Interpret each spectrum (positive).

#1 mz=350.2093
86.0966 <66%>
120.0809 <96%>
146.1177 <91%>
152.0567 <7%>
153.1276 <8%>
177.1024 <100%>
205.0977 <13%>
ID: C18H28N3O4+; most likely C18H27N3O4 as [M+H]+. No structure assigned. Estimated probability 0.94. RT 5.3 min.
Peaks:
- 205.0977 = C11H13N2O2+ (loss of C7H15NO2)
- 177.1024 = C10H13N2O+ (loss of C8H15NO3)
- 153.1276 = C10H17O+ (loss of C8H11N3O3)
- 146.1177 = C7H16NO2+
- 120.0809 = C8H10N+
- 86.0966 = C5H12N+

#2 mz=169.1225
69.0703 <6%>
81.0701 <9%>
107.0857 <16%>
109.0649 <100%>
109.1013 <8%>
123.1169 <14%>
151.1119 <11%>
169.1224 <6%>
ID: Ion formula C10H17O2+; adduct and structure open. Estimated probability 1.00. RT 5.4 min.
Peaks:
- 169.1224 = precursor
- 151.1119 = C10H15O+ (loss of H2O)
- 123.1169 = C9H15+ (loss of CH2O2)
- 109.1013 = C8H13+ (loss of C2H4O2)
- 109.0649 = C7H9O+ (loss of C3H8O)
- 107.0857 = C8H11+ (loss of C2H6O2)
- 81.0701 = C6H9+ (loss of C4H8O2)
- 69.0703 = C5H9+ (loss of C5H8O2)

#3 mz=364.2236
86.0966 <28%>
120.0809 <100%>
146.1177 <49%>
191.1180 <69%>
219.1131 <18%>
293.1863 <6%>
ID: C19H30N3O4+; most likely C19H29N3O4 as [M+H]+. No structure assigned. Likely class: Polypeptides. Estimated probability 0.99. RT 5.4 min.
Peaks:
- 293.1863 = C16H25N2O3+ (loss of C3H5NO)
- 219.1131 = C12H15N2O2+ (loss of C7H15NO2)
- 191.1180 = C11H15N2O+ (loss of C8H15NO3)
- 146.1177 = C7H16NO2+
- 120.0809 = C8H10N+
- 86.0966 = C5H12N+
Structure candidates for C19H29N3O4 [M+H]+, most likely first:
- COC(=O)C(CC(C)C)NC(=O)C(Cc1ccccc1)NC(=O)C(C)N (in silico) (0.14)
- other (0.86)

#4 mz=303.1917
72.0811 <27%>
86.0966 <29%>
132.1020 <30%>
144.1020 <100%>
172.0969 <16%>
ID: C14H27N2O5+; most likely C14H26N2O5 as [M+H]+. No structure assigned. Likely class: Carboxylic acids and derivatives. Estimated probability 0.88. RT 5.4 min.
Peaks:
- 172.0969 = C8H14NO3+ (loss of C6H13NO2)
- 144.1020 = C7H14NO2+ (loss of C7H13NO3)
- 132.1020 = C6H14NO2+ (loss of C8H13NO3)
- 86.0966 = C5H12N+
- 72.0811 = C4H10N+

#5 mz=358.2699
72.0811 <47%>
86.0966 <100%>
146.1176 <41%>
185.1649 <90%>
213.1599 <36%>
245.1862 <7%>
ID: C18H36N3O4+; most likely C18H35N3O4 as [M+H]+. No structure assigned. Likely class: Polypeptides. Estimated probability 0.99. RT 5.4 min.
Peaks:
- 245.1862 = C12H25N2O3+ (loss of C6H11NO)
- 213.1599 = C11H21N2O2+ (loss of C7H15NO2)
- 185.1649 = C10H21N2O+ (loss of C8H15NO3)
- 146.1176 = C7H16NO2+
- 86.0966 = C5H12N+
- 72.0811 = C4H10N+

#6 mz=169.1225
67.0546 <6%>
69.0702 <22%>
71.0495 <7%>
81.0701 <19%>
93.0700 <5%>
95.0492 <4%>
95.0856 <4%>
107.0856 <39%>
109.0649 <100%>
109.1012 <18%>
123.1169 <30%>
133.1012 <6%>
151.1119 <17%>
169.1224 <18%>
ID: Ion formula C10H17O2+; adduct and structure open. Estimated probability 1.00. RT 5.4 min.
Peaks:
- 169.1224 = precursor
- 151.1119 = C10H15O+ (loss of H2O)
- 133.1012 = C10H13+ (loss of 2 H2O)
- 123.1169 = C9H15+ (loss of CH2O2)
- 109.1012 = C8H13+ (loss of C2H4O2)
- 109.0649 = C7H9O+ (loss of C3H8O)
- 107.0856 = C8H11+ (loss of C2H6O2)
- 95.0856 = C7H11+ (loss of C3H6O2)
- 95.0492 = C6H7O+ (loss of C4H10O)
- 93.0700 = C7H9+ (loss of C3H8O2)
- 81.0701 = C6H9+ (loss of C4H8O2)
- 71.0495 = C4H7O+ (loss of C6H10O)
- 69.0702 = C5H9+ (loss of C5H8O2)
- 67.0546 = C5H7+ (loss of C5H10O2)

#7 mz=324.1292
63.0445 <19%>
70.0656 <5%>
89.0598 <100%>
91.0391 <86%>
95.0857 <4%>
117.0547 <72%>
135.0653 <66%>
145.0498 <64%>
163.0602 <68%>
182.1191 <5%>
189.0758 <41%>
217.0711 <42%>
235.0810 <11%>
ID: Ion formula C12H22NO9+; adduct and structure open. Likely class: Carboxylic acids and derivatives. Estimated probability 0.99. RT 5.5 min.
Peaks:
- 235.0810 = C9H15O7+ (loss of C3H7NO2)
- 217.0711 = C9H13O6+ (loss of C3H9NO3)
- 189.0758 = C8H13O5+ (loss of C4H9NO4)
- 163.0602 = C6H11O5+ (loss of C6H11NO4)
- 145.0498 = C6H9O4+ (loss of C6H13NO5)
- 135.0653 = C5H11O4+ (loss of C7H11NO5)
- 117.0547 = C5H9O3+
- 95.0857 = C7H11+
- 91.0391 = C3H7O3+
- 89.0598 = C4H9O2+
- 63.0445 = C2H7O2+

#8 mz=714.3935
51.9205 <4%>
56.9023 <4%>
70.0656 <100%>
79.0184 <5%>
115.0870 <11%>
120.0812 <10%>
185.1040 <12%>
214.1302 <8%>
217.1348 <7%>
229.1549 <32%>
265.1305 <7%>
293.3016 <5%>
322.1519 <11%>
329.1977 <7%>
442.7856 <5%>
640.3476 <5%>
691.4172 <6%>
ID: Best formula C40H49F2N7O3 as [M+H]+; not identified further. RT 5.6 min.
Peaks:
- 640.3476 = C38H44F2N5O2+ (loss of C2H6N2O)
- 322.1519 = C22H20F2+•
- 265.1305 = C12H17N4O3+
- 229.1549 = C11H21N2O3+
- 217.1348 = C10H18FN2O2+
- 115.0870 = C5H11N2O+
- 70.0656 = C4H8N+

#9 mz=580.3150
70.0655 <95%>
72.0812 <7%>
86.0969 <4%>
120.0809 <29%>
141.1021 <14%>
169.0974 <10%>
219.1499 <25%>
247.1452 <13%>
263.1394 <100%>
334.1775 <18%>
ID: C31H42N5O6+; most likely C31H41N5O6 as [M+H]+. No structure assigned. Likely class: Polypeptides. Estimated probability 0.99. RT 5.6 min.
Peaks:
- 334.1775 = C17H24N3O4+
- 263.1394 = C14H19N2O3+
- 247.1452 = C14H19N2O2+
- 219.1499 = C13H19N2O+
- 169.0974 = C8H13N2O2+
- 141.1021 = C7H13N2O+
- 120.0809 = C8H10N+
- 86.0969 = C5H12N+
- 72.0812 = C4H10N+
- 70.0655 = C4H8N+
Structure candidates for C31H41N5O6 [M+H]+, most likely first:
- CC(NC(=O)C(NC(=O)C(N)Cc1ccccc1)C(C)C)C(=O)N1CCCC1C(=O)NC(Cc1ccccc1)C(=O)O (in silico) (0.20)
- other (0.80)

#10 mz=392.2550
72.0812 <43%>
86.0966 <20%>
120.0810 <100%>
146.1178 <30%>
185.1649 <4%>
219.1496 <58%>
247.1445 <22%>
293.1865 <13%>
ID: C21H34N3O4+; most likely C21H33N3O4 as [M+H]+. No structure assigned. Likely class: Polypeptides. Estimated probability 0.98. RT 5.8 min.
Peaks:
- 293.1865 = C16H25N2O3+ (loss of C5H9NO)
- 247.1445 = C14H19N2O2+ (loss of C7H15NO2)
- 219.1496 = C13H19N2O+ (loss of C8H15NO3)
- 185.1649 = C10H21N2O+
- 146.1178 = C7H16NO2+
- 120.0810 = C8H10N+
- 86.0966 = C5H12N+
- 72.0812 = C4H10N+

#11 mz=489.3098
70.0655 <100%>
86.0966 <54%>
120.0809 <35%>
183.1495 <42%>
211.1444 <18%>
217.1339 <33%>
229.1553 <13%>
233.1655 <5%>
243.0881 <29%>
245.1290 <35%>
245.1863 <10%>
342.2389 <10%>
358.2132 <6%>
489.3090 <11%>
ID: C26H41N4O5+; most likely C26H40N4O5 as [M+H]+. No structure assigned. Likely class: Polypeptides. Estimated probability 0.98. RT 5.8 min.
Peaks:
- 489.3090 = precursor
- 358.2132 = C20H28N3O3+ (loss of C6H13NO2)
- 342.2389 = C17H32N3O4+ (loss of C9H9NO)
- 245.1863 = C12H25N2O3+
- 245.1290 = C14H17N2O2+
- 243.0881 = C12H11N4O2+
- 233.1655 = C14H21N2O+
- 229.1553 = C11H21N2O3+
- 217.1339 = C13H17N2O+
- 211.1444 = C11H19N2O2+
- 183.1495 = C10H19N2O+
- 120.0809 = C8H10N+
- 86.0966 = C5H12N+
- 70.0655 = C4H8N+
Structure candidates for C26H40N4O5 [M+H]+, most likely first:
- CCC(C)C(NC(=O)C(NC(=O)C1CCCN1C(=O)C(N)Cc1ccccc1)C(C)CC)C(=O)O (in silico) (0.08)
- CCC(C)C(NC(=O)C1CCCN1C(=O)C(N)Cc1ccccc1)C(=O)NC(CC(C)C)C(=O)O (in silico) (0.04)
- CCC(C)C(NC(=O)C(CC(C)C)NC(=O)C1CCCN1C(=O)C(N)Cc1ccccc1)C(=O)O (in silico) (0.03)
- other (0.85)

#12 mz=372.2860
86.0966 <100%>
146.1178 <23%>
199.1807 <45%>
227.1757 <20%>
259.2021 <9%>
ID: C19H38N3O4+; most likely C19H37N3O4 as [M+H]+. No structure assigned. Estimated probability 0.99. RT 5.8 min.
Peaks:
- 259.2021 = C13H27N2O3+ (loss of C6H11NO)
- 227.1757 = C12H23N2O2+ (loss of C7H15NO2)
- 199.1807 = C11H23N2O+ (loss of C8H15NO3)
- 146.1178 = C7H16NO2+
- 86.0966 = C5H12N+

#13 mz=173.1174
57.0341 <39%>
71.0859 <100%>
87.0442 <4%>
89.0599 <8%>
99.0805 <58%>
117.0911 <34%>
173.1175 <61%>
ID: Ion formula C9H17O3+; adduct and structure open. Estimated probability 1.00. RT 5.8 min.
Peaks:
- 173.1175 = precursor
- 117.0911 = C6H13O2+ (loss of C3H4O)
- 99.0805 = C6H11O+ (loss of C3H6O2)
- 89.0599 = C4H9O2+ (loss of C5H8O)
- 87.0442 = C4H7O2+ (loss of C5H10O)
- 71.0859 = C5H11+ (loss of C4H6O3)
- 57.0341 = C3H5O+ (loss of C6H12O2)

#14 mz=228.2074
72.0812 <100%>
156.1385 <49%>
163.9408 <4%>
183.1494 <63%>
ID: Ion formula C12H26N3O+; adduct and structure open. Estimated probability 0.92. RT 5.8 min.
Peaks:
- 183.1494 = C10H19N2O+ (loss of C2H7N)
- 156.1385 = C9H18NO+ (loss of C3H8N2)
- 72.0812 = C4H10N+ (loss of C8H16N2O)

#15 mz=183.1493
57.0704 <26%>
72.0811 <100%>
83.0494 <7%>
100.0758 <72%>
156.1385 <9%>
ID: Ion formula C10H19N2O+; adduct and structure open. Estimated probability 1.00. RT 5.8 min.
Peaks:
- 156.1385 = C9H18NO+ (loss of HCN)
- 100.0758 = C5H10NO+ (loss of C5H9N)
- 83.0494 = C5H7O+ (loss of C5H12N2)
- 72.0811 = C4H10N+ (loss of C6H9NO)
- 57.0704 = C4H9+ (loss of C6H10N2O)

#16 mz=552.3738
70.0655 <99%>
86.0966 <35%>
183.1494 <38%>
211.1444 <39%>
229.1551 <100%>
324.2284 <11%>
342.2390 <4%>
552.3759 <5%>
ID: C28H50N5O6+; most likely C28H49N5O6 as [M+H]+. No structure assigned. Likely class: Carboxylic acids and derivatives. Estimated probability 0.99. RT 5.8 min.
Peaks:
- 552.3759 = precursor
- 342.2390 = C17H32N3O4+
- 324.2284 = C17H30N3O3+
- 229.1551 = C11H21N2O3+
- 211.1444 = C11H19N2O2+
- 183.1494 = C10H19N2O+
- 86.0966 = C5H12N+
- 70.0655 = C4H8N+
Structure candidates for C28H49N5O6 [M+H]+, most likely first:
- CC(C)CC(N)C(=O)N1CCCC1C(=O)NC(CC(C)C)C(=O)N1CCCC1C(=O)NC(CC(C)C)C(=O)O (0.22)
- CCC(C)C(N)C(=O)N1CCCC1C(=O)NC(C(=O)N1CCCC1C(=O)NC(C(=O)O)C(C)CC)C(C)CC (in silico) (0.14)
- other (0.64)

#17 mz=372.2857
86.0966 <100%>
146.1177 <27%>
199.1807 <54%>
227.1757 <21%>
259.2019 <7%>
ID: C19H38N3O4+; most likely C19H37N3O4 as [M+H]+. No structure assigned. Estimated probability 0.99. RT 5.9 min.
Peaks:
- 259.2019 = C13H27N2O3+ (loss of C6H11NO)
- 227.1757 = C12H23N2O2+ (loss of C7H15NO2)
- 199.1807 = C11H23N2O+ (loss of C8H15NO3)
- 146.1177 = C7H16NO2+
- 86.0966 = C5H12N+

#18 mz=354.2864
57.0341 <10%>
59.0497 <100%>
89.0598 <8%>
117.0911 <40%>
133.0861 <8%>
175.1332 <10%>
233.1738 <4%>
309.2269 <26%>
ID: C17H40NO6+; most likely C17H36O6 as [M+NH4]+. No structure assigned. Likely class: Organooxygen compounds. Estimated probability 0.96. RT 6.0 min.
Peaks:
- 309.2269 = C15H33O6+ (loss of C2H7N)
- 175.1332 = C9H19O3+ (loss of C8H21NO3)
- 133.0861 = C6H13O3+
- 117.0911 = C6H13O2+
- 89.0598 = C4H9O2+
- 59.0497 = C3H7O+
- 57.0341 = C3H5O+
Structure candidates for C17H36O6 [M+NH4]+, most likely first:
- CCOCC(C)OCC(C)OCC(C)OCC(C)OCC(C)O (0.46)
- CCOC(C)COC(C)COC(C)COC(C)COC(C)CO (0.29)
- other (0.25)

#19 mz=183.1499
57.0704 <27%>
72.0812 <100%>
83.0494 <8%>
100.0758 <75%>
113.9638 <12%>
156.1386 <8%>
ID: Ion formula C10H19N2O+; adduct and structure open. Estimated probability 1.00. RT 6.0 min.
Peaks:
- 156.1386 = C9H18NO+ (loss of HCN)
- 100.0758 = C5H10NO+ (loss of C5H9N)
- 83.0494 = C5H7O+ (loss of C5H12N2)
- 72.0812 = C4H10N+ (loss of C6H9NO)
- 57.0704 = C4H9+ (loss of C6H10N2O)

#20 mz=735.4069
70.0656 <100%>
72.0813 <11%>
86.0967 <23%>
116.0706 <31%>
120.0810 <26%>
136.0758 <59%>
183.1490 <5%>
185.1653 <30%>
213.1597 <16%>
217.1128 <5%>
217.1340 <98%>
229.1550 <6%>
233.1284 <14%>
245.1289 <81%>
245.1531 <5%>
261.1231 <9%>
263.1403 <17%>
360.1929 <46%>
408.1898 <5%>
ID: C39H55N6O8+; most likely C39H54N6O8 as [M+H]+. No structure assigned. Likely class: Polypeptides. Estimated probability 0.97. RT 6.1 min.
Peaks:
- 360.1929 = C19H26N3O4+
- 263.1403 = C14H19N2O3+
- 261.1231 = C14H17N2O3+
- 245.1531 = C16H21O2+
- 245.1289 = C14H17N2O2+
- 233.1284 = C13H17N2O2+
- 229.1550 = C11H21N2O3+
- 217.1340 = C13H17N2O+
- 213.1597 = C11H21N2O2+
- 185.1653 = C10H21N2O+
- 183.1490 = C10H19N2O+
- 136.0758 = C8H10NO+
- 120.0810 = C8H10N+
- 116.0706 = C5H10NO2+
- 86.0967 = C5H12N+
- 72.0813 = C4H10N+
- 70.0656 = C4H8N+
Structure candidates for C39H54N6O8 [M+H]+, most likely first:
- CC(C)CC(N)C(=O)NC(C(=O)NC(Cc1ccc(O)cc1)C(=O)N1CCCC1C(=O)NC(Cc1ccccc1)C(=O)N1CCCC1C(=O)O)C(C)C (0.51)
- other (0.49)

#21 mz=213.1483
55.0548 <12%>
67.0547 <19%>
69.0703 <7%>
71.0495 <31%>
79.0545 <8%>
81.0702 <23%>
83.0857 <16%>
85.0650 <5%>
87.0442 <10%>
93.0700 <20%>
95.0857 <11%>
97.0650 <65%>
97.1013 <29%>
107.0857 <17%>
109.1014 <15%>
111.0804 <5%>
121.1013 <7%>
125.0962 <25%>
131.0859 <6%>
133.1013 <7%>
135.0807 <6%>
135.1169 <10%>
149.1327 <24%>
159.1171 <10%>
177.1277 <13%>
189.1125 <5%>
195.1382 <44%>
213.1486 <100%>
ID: Ion formula C12H21O3+; adduct and structure open. Estimated probability 1.00. RT 6.2 min.
Peaks:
- 213.1486 = precursor
- 195.1382 = C12H19O2+ (loss of H2O)
- 177.1277 = C12H17O+ (loss of 2 H2O)
- 159.1171 = C12H15+ (loss of 3 H2O)
- 149.1327 = C11H17+ (loss of CH2O2 + H2O)
- 135.1169 = C10H15+ (loss of C2H6O3)
- 135.0807 = C9H11O+ (loss of C3H10O2)
- 133.1013 = C10H13+ (loss of C2H8O3)
- 131.0859 = C10H11+ (loss of C2H10O3)
- 125.0962 = C8H13O+ (loss of C4H8O2)
- 121.1013 = C9H13+ (loss of C3H8O3)
- 111.0804 = C7H11O+ (loss of C5H10O2)
- 109.1014 = C8H13+ (loss of C4H8O3)
- 107.0857 = C8H11+ (loss of C4H10O3)
- 97.1013 = C7H13+ (loss of C5H8O3)
- 97.0650 = C6H9O+ (loss of C6H12O2)
- 95.0857 = C7H11+ (loss of C5H10O3)
- 93.0700 = C7H9+ (loss of C5H12O3)
- 87.0442 = C4H7O2+ (loss of C8H14O)
- 85.0650 = C5H9O+ (loss of C7H12O2)
- 83.0857 = C6H11+ (loss of C6H10O3)
- 81.0702 = C6H9+ (loss of C6H12O3)
- 79.0545 = C6H7+ (loss of C6H14O3)
- 71.0495 = C4H7O+ (loss of C8H14O2)
- 69.0703 = C5H9+ (loss of C7H12O3)
- 67.0547 = C5H7+ (loss of C7H14O3)
- 55.0548 = C4H7+ (loss of C8H14O3)

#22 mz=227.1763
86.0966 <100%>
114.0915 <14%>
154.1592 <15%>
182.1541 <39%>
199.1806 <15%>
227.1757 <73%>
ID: Ion formula C12H23N2O2+; adduct and structure open. Likely class: Carboxylic acids and derivatives. Estimated probability 1.00. RT 6.2 min.
Peaks:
- 227.1757 = precursor
- 199.1806 = C11H23N2O+ (loss of CO)
- 182.1541 = C11H20NO+ (loss of CH3NO)
- 154.1592 = C10H20N+ (loss of C2H3NO2)
- 114.0915 = C6H12NO+ (loss of C6H11NO)
- 86.0966 = C5H12N+ (loss of C7H11NO2)

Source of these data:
Instrument: Q Exactive
Study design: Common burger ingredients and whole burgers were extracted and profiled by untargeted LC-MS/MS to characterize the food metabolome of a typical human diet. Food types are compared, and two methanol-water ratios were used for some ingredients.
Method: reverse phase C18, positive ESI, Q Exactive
Material: Burger
Extract: methanol-water 1:1
Project: Burger ingredients common human diet
